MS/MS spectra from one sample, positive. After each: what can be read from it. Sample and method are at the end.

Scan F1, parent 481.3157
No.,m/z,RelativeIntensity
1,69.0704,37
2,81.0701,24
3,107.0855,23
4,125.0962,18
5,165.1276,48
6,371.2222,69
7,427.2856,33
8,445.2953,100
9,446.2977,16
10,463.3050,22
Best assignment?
Fragment formulas: 445.2953 C27H41O5+, 427.2856 C27H39O4+, 165.1276 C11H17O+, 69.0704 C5H9+. C27H44O7, seen as [M+H]+. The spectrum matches Ecdysterone, CC(C)(O)CCC(O)C(C)(O)C1CCC2(O)C3=CC(=O)C4CC(O)C(O)CC4(C)C3CCC12C (MSI level 2). Could also be CC(C)(O)CCC(O)C(C)(O)C1CCC2(O)C3=C(CCC12C)C1(C)CC(O)C(O)CC1C(=O)C3. RT = 7.2 min Collision energy 30.

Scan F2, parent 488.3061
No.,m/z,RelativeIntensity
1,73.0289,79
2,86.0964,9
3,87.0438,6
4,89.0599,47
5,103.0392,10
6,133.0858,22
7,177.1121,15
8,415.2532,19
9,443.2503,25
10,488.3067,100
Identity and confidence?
Assigned ions: 89.0599 C4H9O2+, 73.0289 C3H5O2+. Composition C21H46NO11+; not identified further. RT = 7.2 min Collision energy 30.

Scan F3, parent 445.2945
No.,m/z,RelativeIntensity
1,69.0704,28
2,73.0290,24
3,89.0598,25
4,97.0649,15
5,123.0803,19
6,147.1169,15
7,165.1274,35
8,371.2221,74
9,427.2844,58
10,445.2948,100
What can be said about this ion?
Fragment formulas: 427.2844 C27H39O4+, 371.2221 C23H31O4+, 165.1274 C11H17O+. Composition C27H41O5+; not identified further. RT = 7.2 min Collision energy 30.
Candidates, with the chance of each: Ecdysterone, CC(C)(O)CCC(O)C(C)(O)C1CCC2(O)C3=CC(=O)C4CC(O)C(O)CC4(C)C3CCC12C as [M+H-2H2O]+, p=0.28; 9(11)-Dehydromanogenin, CC1CCC2(OC1)OC1CC3C4CCC5CC(O)C(O)CC5(C)C4=CC(=O)C3(C)C1C2C as [M+H]+, p=0.11; CC1CCC2(OC1)OC1CC3C4=CC(=O)C5CC(O)C(O)CC5(C)C4CCC3(C)C1C2C as [M+H]+ (in silico), p=0.04; CC1CCC2(OC1)OC1(O)CC3C4CC=C5CC(O)CCC5(C)C4C(=O)CC3(C)C1C2C as [M+H]+, p=0.04; something else, p=0.53

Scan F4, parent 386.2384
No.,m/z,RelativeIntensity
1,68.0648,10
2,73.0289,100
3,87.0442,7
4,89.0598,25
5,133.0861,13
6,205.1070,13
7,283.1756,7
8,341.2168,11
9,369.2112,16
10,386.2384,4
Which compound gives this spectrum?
Fragments: 369.2112 C16H33O9+, 205.1070 C9H17O5+, 89.0598 C4H9O2+, 73.0289 C3H5O2+. Ion C16H36NO9+, likely [M+NH4]+ of C16H32O9; structure open. RT = 7.2 min Collision energy 30.
Candidates for C16H32O9 [M+NH4]+, with the chance of each: COCCOCCOCCOCCOCCOCCOCCOC=O, p=0.43; something else, p=0.57

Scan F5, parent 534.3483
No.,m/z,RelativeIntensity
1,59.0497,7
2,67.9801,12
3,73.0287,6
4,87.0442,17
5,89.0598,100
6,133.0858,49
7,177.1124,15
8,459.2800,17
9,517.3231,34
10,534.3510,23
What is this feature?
Fragment formulas: 517.3231 C23H49O12+, 459.2800 C20H43O11+, 89.0598 C4H9O2+, 87.0442 C4H7O2+. Ion C23H52NO12+, likely [M+NH4]+ of C23H48O12; structure open. RT = 7.2 min Collision energy 30.
Candidates for C23H48O12 [M+NH4]+, with the chance of each: CC(O)COCCOCCOCCOCCOCCOCCOCCOCCOCCOCCO, p=0.30; COCCOCCOCCOCCOCCOCCOCCOCCOCCOCCOCCO, p=0.28; OCCCOCCOCCOCCOCCOCCOCCOCCOCCOCCOCCO, p=0.12; CC(CO)OCCOCCOCCOCCOCCOCCOCCOCCOCCOCCO (in silico), p=0.03; something else, p=0.27

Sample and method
MS platform: Thermo Scientific Q Exactive Plus
